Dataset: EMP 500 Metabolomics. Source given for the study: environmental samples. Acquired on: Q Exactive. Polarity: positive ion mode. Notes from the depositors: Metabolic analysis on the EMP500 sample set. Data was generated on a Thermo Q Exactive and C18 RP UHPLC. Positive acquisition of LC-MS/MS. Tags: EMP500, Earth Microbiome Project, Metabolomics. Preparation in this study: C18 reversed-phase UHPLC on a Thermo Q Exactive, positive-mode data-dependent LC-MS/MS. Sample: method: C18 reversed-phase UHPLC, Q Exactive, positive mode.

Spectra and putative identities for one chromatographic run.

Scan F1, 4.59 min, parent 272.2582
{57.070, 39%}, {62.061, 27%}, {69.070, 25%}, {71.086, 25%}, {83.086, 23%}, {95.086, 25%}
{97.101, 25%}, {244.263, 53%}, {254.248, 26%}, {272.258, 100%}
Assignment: NAE 14:0, C16H33NO2, [M+H]+; N-acylethanolamine by its class-specific fragments.
Annotated peaks: m/z 57.070 C4H9+; m/z 62.061 C2H8NO+; m/z 69.070 C5H9+; m/z 71.086 C5H11+; m/z 83.086 C6H11+; m/z 95.086 C7H11+; m/z 97.101 C7H13+; m/z 244.263 C15H34NO+ (CO lost); m/z 254.248 C16H32NO+ (H2O lost); m/z 272.258 C16H34NO2+ (precursor)

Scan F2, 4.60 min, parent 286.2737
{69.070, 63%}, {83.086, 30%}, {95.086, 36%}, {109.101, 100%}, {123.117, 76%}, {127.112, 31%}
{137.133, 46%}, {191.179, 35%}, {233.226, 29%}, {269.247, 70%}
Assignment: Likely formula C17H32O2 ([M+NH4]+, ion C17H36NO2+). Confidence 0.97.
Annotated peaks: m/z 69.070 C5H9+; m/z 83.086 C6H11+; m/z 95.086 C7H11+; m/z 109.101 C8H13+; m/z 123.117 C9H15+; m/z 127.112 C8H15O+; m/z 137.133 C10H17+; m/z 191.179 C14H23+ (C3H13NO2 lost); m/z 233.226 C17H29+ (2 H2O + NH3 lost); m/z 269.247 C17H33O2+ (NH3 lost)

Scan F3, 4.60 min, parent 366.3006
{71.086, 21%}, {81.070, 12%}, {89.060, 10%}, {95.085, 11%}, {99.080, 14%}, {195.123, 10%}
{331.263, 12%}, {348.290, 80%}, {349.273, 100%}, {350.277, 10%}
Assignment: The ion is C22H40NO3+. Confidence 0.99.
Annotated peaks: m/z 71.086 C5H11+; m/z 81.070 C6H9+; m/z 95.085 C7H11+; m/z 99.080 C6H11O+; m/z 331.263 C22H35O2+ (H2O + NH3 lost); m/z 348.290 C22H38NO2+ (H2O lost); m/z 349.273 C22H37O3+ (NH3 lost)

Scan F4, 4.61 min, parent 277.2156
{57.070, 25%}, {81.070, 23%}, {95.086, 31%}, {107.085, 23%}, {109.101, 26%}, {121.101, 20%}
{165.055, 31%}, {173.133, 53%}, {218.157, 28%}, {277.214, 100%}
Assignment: The ion is C18H29O2+. Confidence 0.99.
Annotated peaks: m/z 57.070 C4H9+; m/z 81.070 C6H9+; m/z 95.086 C7H11+; m/z 107.085 C8H11+; m/z 109.101 C8H13+; m/z 121.101 C9H13+; m/z 173.133 C13H17+; m/z 277.214 C18H29O2+ (precursor)

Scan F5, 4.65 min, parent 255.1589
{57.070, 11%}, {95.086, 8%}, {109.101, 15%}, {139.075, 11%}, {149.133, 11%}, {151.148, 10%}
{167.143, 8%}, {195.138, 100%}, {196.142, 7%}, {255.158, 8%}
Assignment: Likely formula C14H22O4 ([M+H]+, ion C14H23O4+). Confidence 0.91.
Annotated peaks: m/z 57.070 C4H9+; m/z 95.086 C7H11+; m/z 109.101 C8H13+; m/z 139.075 C8H11O2+; m/z 149.133 C11H17+; m/z 151.148 C11H19+; m/z 167.143 C11H19O+ (C3H4O3 lost); m/z 195.138 C12H19O2+ (C2H4O2 lost); m/z 255.158 C14H23O4+ (precursor)

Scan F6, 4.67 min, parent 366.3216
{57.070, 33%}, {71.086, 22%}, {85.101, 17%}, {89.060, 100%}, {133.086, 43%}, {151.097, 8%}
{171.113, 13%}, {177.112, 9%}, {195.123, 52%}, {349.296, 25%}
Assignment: Likely formula C19H40O5 ([M+NH4]+, ion C19H44NO5+). Confidence 0.99.
Annotated peaks: m/z 57.070 C4H9+; m/z 71.086 C5H11+; m/z 85.101 C6H13+; m/z 151.097 C6H15O4+; m/z 195.123 C8H19O5+; m/z 349.296 C19H41O5+ (NH3 lost)
Possible structures for C19H40O5 [M+NH4]+ (probability): 2-[2-[2-(2-undecoxyethoxy)ethoxy]ethoxy]ethanol, CCCCCCCCCCCOCCOCCOCCOCCO (50%); 2-[2-[2-[2-(9-methyldecoxy)ethoxy]ethoxy]ethoxy]ethanol, CC(C)CCCCCCCCOCCOCCOCCOCCO (4%); none of these (46%)

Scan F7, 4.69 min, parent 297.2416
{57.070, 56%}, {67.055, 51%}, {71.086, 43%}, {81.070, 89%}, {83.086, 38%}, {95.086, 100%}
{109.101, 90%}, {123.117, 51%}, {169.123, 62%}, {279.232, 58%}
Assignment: The ion is C18H33O3+. Confidence 1.00.
Annotated peaks: m/z 57.070 C4H9+; m/z 67.055 C5H7+; m/z 71.086 C5H11+; m/z 81.070 C6H9+; m/z 83.086 C6H11+; m/z 95.086 C7H11+; m/z 109.101 C8H13+; m/z 123.117 C9H15+; m/z 169.123 C10H17O2+; m/z 279.232 C18H31O2+ (H2O lost)

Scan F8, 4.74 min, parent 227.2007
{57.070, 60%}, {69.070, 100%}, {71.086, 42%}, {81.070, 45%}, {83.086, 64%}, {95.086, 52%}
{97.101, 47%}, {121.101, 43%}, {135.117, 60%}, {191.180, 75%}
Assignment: The ion is C14H27O2+. Confidence 1.00.
Annotated peaks: m/z 57.070 C4H9+; m/z 69.070 C5H9+; m/z 71.086 C5H11+; m/z 81.070 C6H9+; m/z 83.086 C6H11+; m/z 95.086 C7H11+; m/z 97.101 C7H13+; m/z 121.101 C9H13+; m/z 191.180 C14H23+ (2 H2O lost)

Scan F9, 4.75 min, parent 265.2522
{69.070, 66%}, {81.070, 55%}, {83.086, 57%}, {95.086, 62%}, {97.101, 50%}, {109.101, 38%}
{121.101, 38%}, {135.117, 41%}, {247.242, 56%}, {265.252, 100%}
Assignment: The ion is C18H33O+. Confidence 1.00.
Annotated peaks: m/z 69.070 C5H9+; m/z 81.070 C6H9+; m/z 83.086 C6H11+; m/z 95.086 C7H11+; m/z 97.101 C7H13+; m/z 109.101 C8H13+; m/z 121.101 C9H13+; m/z 135.117 C10H15+; m/z 247.242 C18H31+ (H2O lost); m/z 265.252 C18H33O+ (precursor)

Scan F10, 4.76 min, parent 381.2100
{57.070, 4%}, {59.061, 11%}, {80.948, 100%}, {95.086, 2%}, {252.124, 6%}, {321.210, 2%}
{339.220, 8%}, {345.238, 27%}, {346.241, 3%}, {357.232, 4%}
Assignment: Not annotated.

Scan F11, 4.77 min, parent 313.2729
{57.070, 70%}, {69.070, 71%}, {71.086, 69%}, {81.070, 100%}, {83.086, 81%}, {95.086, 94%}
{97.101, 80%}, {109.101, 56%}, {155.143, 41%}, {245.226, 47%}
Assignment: The ion is C19H37O3+. Likely class: Fatty Acyls. Confidence 1.00.
Annotated peaks: m/z 57.070 C4H9+; m/z 69.070 C5H9+; m/z 71.086 C5H11+; m/z 81.070 C6H9+; m/z 83.086 C6H11+; m/z 95.086 C7H11+; m/z 97.101 C7H13+; m/z 109.101 C8H13+; m/z 155.143 C10H19O+; m/z 245.226 C18H29+ (CH8O3 lost)

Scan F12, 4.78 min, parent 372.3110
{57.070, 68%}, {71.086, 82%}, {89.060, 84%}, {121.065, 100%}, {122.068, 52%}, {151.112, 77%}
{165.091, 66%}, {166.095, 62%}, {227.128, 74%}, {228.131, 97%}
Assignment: The ion is C21H42NO4+. Confidence 0.99.
Annotated peaks: m/z 57.070 C4H9+; m/z 71.086 C5H11+; m/z 121.065 C8H9O+; m/z 151.112 C10H15O+; m/z 165.091 C10H13O2+

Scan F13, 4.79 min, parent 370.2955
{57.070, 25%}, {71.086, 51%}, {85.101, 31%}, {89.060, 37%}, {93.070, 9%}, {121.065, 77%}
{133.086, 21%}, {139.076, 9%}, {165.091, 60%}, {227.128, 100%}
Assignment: Likely formula C21H36O4 ([M+NH4]+, ion C21H40NO4+). Likely class: Phenol ethers. Confidence 0.96.
Annotated peaks: m/z 57.070 C4H9+; m/z 71.086 C5H11+; m/z 85.101 C6H13+; m/z 93.070 C7H9+; m/z 121.065 C8H9O+; m/z 139.076 C8H11O2+; m/z 165.091 C10H13O2+; m/z 227.128 C12H19O4+
Possible structures for C21H36O4 [M+NH4]+ (probability): CCCCCCC(C)(C)c1ccc(OCCOCCOCCO)cc1 (29%); none of these (71%)

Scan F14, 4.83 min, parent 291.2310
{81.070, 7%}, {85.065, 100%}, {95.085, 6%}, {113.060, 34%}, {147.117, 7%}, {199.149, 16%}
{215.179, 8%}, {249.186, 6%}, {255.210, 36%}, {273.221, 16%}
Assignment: The ion is C19H31O2+. Confidence 1.00.
Annotated peaks: m/z 81.070 C6H9+; m/z 85.065 C5H9O+; m/z 95.085 C7H11+; m/z 113.060 C6H9O2+; m/z 147.117 C11H15+; m/z 215.179 C16H23+ (C3H8O2 lost); m/z 249.186 C16H25O2+ (C3H6 lost); m/z 255.210 C19H27+ (2 H2O lost); m/z 273.221 C19H29O+ (H2O lost)

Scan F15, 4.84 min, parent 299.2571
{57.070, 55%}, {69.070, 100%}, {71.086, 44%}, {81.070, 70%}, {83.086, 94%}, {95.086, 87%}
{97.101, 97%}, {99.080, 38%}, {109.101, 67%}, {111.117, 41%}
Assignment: The ion is C18H35O3+. Confidence 1.00.
Annotated peaks: m/z 57.070 C4H9+; m/z 69.070 C5H9+; m/z 71.086 C5H11+; m/z 81.070 C6H9+; m/z 83.086 C6H11+; m/z 95.086 C7H11+; m/z 97.101 C7H13+; m/z 99.080 C6H11O+; m/z 109.101 C8H13+; m/z 111.117 C8H15+

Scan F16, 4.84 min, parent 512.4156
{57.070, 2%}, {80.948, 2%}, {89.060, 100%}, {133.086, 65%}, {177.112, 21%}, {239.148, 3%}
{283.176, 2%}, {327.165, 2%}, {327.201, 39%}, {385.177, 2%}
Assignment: Likely formula C26H54O8 ([M+NH4]+, ion C26H58NO8+). Likely class: Organooxygen compounds. Confidence 0.96.
Annotated peaks: m/z 89.060 C4H9O2+; m/z 133.086 C6H13O3+; m/z 177.112 C8H17O4+; m/z 327.201 C14H31O8+
Possible structures for C26H54O8 [M+NH4]+ (probability): Dodecylheptaglycol, CCCCCCCCCCCCOCCOCCOCCOCCOCCOCCOCCO (30%); CCCCCCCCCCC(C)OCCOCCOCCOCCOCCOCCOCCO (in silico) (5%); none of these (65%)

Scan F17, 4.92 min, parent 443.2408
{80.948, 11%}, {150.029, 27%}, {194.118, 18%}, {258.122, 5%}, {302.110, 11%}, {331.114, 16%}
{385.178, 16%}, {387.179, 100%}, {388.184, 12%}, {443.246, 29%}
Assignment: Unknown.

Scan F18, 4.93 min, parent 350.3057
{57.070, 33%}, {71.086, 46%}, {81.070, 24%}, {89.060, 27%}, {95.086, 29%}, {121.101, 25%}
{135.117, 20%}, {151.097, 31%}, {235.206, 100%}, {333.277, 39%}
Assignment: The ion is C22H40NO2+. Confidence 1.00.
Annotated peaks: m/z 57.070 C4H9+; m/z 71.086 C5H11+; m/z 81.070 C6H9+; m/z 95.086 C7H11+; m/z 121.101 C9H13+; m/z 135.117 C10H15+; m/z 235.206 C16H27O+

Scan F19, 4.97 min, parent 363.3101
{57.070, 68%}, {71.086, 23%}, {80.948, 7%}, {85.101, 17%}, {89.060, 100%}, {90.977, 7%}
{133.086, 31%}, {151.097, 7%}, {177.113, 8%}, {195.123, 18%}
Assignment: Tentative: 3,6,9,12-Tetraoxatetracosan-1-ol (C20H42O5, [M+H]+), CCCCCCCCCCCCOCCOCCOCCOCCO, or a close isomer. Chain, branch and double-bond positions are not determined.
Annotated peaks: m/z 57.070 C4H9+; m/z 71.086 C5H11+; m/z 85.101 C6H13+; m/z 151.097 C6H15O4+; m/z 195.123 C8H19O5+

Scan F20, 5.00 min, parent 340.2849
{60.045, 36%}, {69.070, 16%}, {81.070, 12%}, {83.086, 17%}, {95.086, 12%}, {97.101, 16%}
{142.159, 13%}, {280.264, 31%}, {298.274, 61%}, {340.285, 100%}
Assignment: Likely formula C20H37NO3 ([M+H]+, ion C20H38NO3+). Likely class: Fatty Acyls. Confidence 0.80.
Annotated peaks: m/z 60.045 C2H6NO+; m/z 69.070 C5H9+; m/z 81.070 C6H9+; m/z 83.086 C6H11+; m/z 95.086 C7H11+; m/z 97.101 C7H13+; m/z 142.159 C9H20N+; m/z 280.264 C18H34NO+ (C2H4O2 lost); m/z 298.274 C18H36NO2+ (C2H2O lost); m/z 340.285 C20H38NO3+ (precursor)

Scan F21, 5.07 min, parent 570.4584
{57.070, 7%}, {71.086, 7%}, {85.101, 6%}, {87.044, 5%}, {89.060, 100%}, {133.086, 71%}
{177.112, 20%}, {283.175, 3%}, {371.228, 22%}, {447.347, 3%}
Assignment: Likely formula C29H60O9 ([M+NH4]+, ion C29H64NO9+). Likely class: Organooxygen compounds. Confidence 0.96.
Annotated peaks: m/z 57.070 C4H9+; m/z 71.086 C5H11+; m/z 85.101 C6H13+; m/z 87.044 C4H7O2+; m/z 89.060 C4H9O2+; m/z 133.086 C6H13O3+; m/z 177.112 C8H17O4+; m/z 371.228 C16H35O9+
Possible structures for C29H60O9 [M+NH4]+ (probability): CCCCCCCCCCCC(C)OCCOCCOCCOCCOCCOCCOCCOCCO (26%); CCCCCCCCCCCCCOCCOCCOCCOCCOCCOCCOCCOCCO (14%); CCCCCCCCCCC(CC)OCCOCCOCCOCCOCCOCCOCCOCCO (in silico) (4%); CCCCCCC(CCCCCC)OCCOCCOCCOCCOCCOCCOCCOCCO (in silico) (3%); none of these (53%)

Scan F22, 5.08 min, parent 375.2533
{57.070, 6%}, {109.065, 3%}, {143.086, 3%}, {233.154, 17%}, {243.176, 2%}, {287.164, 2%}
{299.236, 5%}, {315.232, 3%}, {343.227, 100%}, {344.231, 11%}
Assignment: Likely formula C23H34O4 ([M+H]+, ion C23H35O4+). Likely class: Organooxygen compounds. Confidence 0.97.
Annotated peaks: m/z 57.070 C4H9+; m/z 233.154 C15H21O2+; m/z 299.236 C21H31O+ (C2H4O3 lost); m/z 343.227 C22H31O3+ (CH4O lost)
Possible structures for C23H34O4 [M+H]+ (probability): COC(=O)C1CCCCC1C(=O)c1cc(C(C)(C)C)c(O)c(C(C)(C)C)c1 (in silico) (10%); none of these (90%)

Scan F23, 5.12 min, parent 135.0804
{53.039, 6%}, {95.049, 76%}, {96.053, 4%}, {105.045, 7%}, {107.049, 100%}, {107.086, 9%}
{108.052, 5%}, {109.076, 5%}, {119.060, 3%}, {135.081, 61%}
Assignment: The ion is C9H11O+. Likely class: Phenol ethers. Confidence 1.00.
Annotated peaks: m/z 53.039 C4H5+ (C5H6O lost); m/z 95.049 C6H7O+ (C3H4 lost); m/z 107.049 C7H7O+ (C2H4 lost); m/z 107.086 C8H11+ (CO lost); m/z 135.081 C9H11O+ (precursor)

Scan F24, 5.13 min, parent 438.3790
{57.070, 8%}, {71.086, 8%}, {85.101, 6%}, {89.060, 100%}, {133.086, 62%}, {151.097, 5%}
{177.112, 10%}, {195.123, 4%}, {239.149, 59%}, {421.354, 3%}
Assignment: Likely formula C23H48O6 ([M+NH4]+, ion C23H52NO6+). Likely class: Organooxygen compounds. Confidence 0.95.
Annotated peaks: m/z 57.070 C4H9+; m/z 71.086 C5H11+; m/z 85.101 C6H13+; m/z 151.097 C6H15O4+; m/z 239.149 C10H23O6+
Possible structures for C23H48O6 [M+NH4]+ (probability): 2-[2-[2-[2-(2-tridecoxyethoxy)ethoxy]ethoxy]ethoxy]ethanol, CCCCCCCCCCCCCOCCOCCOCCOCCOCCO (22%); CCCCCCCCCCCC(C)OCCOCCOCCOCCOCCO (in silico) (5%); none of these (73%)

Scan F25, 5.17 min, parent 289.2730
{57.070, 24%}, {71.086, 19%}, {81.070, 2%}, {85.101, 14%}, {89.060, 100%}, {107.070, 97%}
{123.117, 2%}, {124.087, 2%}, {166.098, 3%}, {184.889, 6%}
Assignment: Likely formula C17H36O3 ([M+H]+, ion C17H37O3+). Likely class: Organooxygen compounds. Confidence 0.97.
Annotated peaks: m/z 57.070 C4H9+; m/z 71.086 C5H11+; m/z 85.101 C6H13+; m/z 107.070 C4H11O3+
Possible structures for C17H36O3 [M+H]+ (probability): 2-(2-tridecoxyethoxy)ethanol, CCCCCCCCCCCCCOCCOCCO (27%); none of these (73%)

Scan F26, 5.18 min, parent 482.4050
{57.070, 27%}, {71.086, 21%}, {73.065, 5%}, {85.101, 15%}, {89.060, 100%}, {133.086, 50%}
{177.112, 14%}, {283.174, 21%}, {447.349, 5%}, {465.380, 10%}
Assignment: Likely formula C25H52O7 ([M+NH4]+, ion C25H56NO7+). Likely class: Organooxygen compounds. Confidence 0.99.
Annotated peaks: m/z 57.070 C4H9+; m/z 71.086 C5H11+; m/z 73.065 C4H9O+; m/z 85.101 C6H13+; m/z 283.174 C12H27O7+; m/z 465.380 C25H53O7+ (NH3 lost)
Possible structures for C25H52O7 [M+NH4]+ (probability): CCCCCCCCCCCCCOCCOCCOCCOCCOCCOCCO (30%); CC(C)CCCCCCCCCCOCCOCCOCCOCCOCCOCCO (11%); none of these (59%)

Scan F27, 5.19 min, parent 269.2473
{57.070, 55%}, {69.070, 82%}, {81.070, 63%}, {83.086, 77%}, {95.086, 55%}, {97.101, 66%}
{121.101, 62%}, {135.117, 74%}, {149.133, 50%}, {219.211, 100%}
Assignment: The ion is C17H33O2+. Likely class: Fatty Acyls. Confidence 1.00.
Annotated peaks: m/z 57.070 C4H9+; m/z 69.070 C5H9+; m/z 81.070 C6H9+; m/z 83.086 C6H11+; m/z 95.086 C7H11+; m/z 97.101 C7H13+; m/z 121.101 C9H13+; m/z 135.117 C10H15+; m/z 219.211 C16H27+ (CH6O2 lost)
Possible structures for C17H34O3 [M+H-H2O]+ (probability): methyl 7-hydroxyhexadecanoate, CCCCCCCCCC(O)CCCCCC(=O)OC (7%); methyl 10-hydroxyhexadecanoate, CCCCCCC(O)CCCCCCCCC(=O)OC (7%); methyl 8-hydroxyhexadecanoate, CCCCCCCCC(O)CCCCCCC(=O)OC (6%); methyl 6-hydroxyhexadecanoate, CCCCCCCCCCC(O)CCCCC(=O)OC (5%); methyl 9-hydroxyhexadecanoate, CCCCCCCC(O)CCCCCCCC(=O)OC (3%); none of these (72%)

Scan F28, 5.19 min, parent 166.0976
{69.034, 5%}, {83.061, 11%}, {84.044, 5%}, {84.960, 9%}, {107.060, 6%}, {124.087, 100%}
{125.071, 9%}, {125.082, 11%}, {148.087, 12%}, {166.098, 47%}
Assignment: Likely formula C8H11N3O ([M+H]+, ion C8H12N3O+). Confidence 0.88.
Annotated peaks: m/z 69.034 C4H5O+ (C4H7N3 lost); m/z 83.061 C4H7N2+ (C4H5NO lost); m/z 84.044 C4H6NO+ (C4H6N2 lost); m/z 107.060 C6H7N2+ (C2H5NO lost); m/z 124.087 C6H10N3+ (C2H2O lost); m/z 125.071 C6H9N2O+ (C2H3N lost); m/z 148.087 C8H10N3+ (H2O lost); m/z 166.098 C8H12N3O+ (precursor)
Possible structures for C8H11N3O [M+H]+ (probability): N-(2,5-dimethylpyrimidin-4-yl)acetamide, CC(=O)Nc1nc(C)ncc1C (in silico) (9%); CC(=O)Nc1cnc(C)nc1C (in silico) (4%); CC(=O)Nc1nc(C)cnc1C (in silico) (4%); none of these (83%)

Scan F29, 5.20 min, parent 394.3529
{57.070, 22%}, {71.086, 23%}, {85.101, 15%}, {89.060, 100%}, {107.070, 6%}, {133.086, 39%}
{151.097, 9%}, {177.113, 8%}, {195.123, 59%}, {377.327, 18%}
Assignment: Likely formula C21H44O5 ([M+NH4]+, ion C21H48NO5+). Likely class: Organooxygen compounds. Confidence 0.99.
Annotated peaks: m/z 57.070 C4H9+; m/z 71.086 C5H11+; m/z 85.101 C6H13+; m/z 107.070 C4H11O3+; m/z 151.097 C6H15O4+; m/z 195.123 C8H19O5+; m/z 377.327 C21H45O5+ (NH3 lost)
Possible structures for C21H44O5 [M+NH4]+ (probability): 2-[2-[2-(2-tridecoxyethoxy)ethoxy]ethoxy]ethanol, CCCCCCCCCCCCCOCCOCCOCCOCCO (30%); 2-[2-[2-[2-(11-methyldodecoxy)ethoxy]ethoxy]ethoxy]ethanol, CC(C)CCCCCCCCCCOCCOCCOCCOCCO (5%); none of these (65%)

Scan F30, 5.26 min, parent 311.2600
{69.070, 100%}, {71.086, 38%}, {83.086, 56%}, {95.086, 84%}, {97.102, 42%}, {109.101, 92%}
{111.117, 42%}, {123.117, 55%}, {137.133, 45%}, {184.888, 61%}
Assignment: Unassigned.
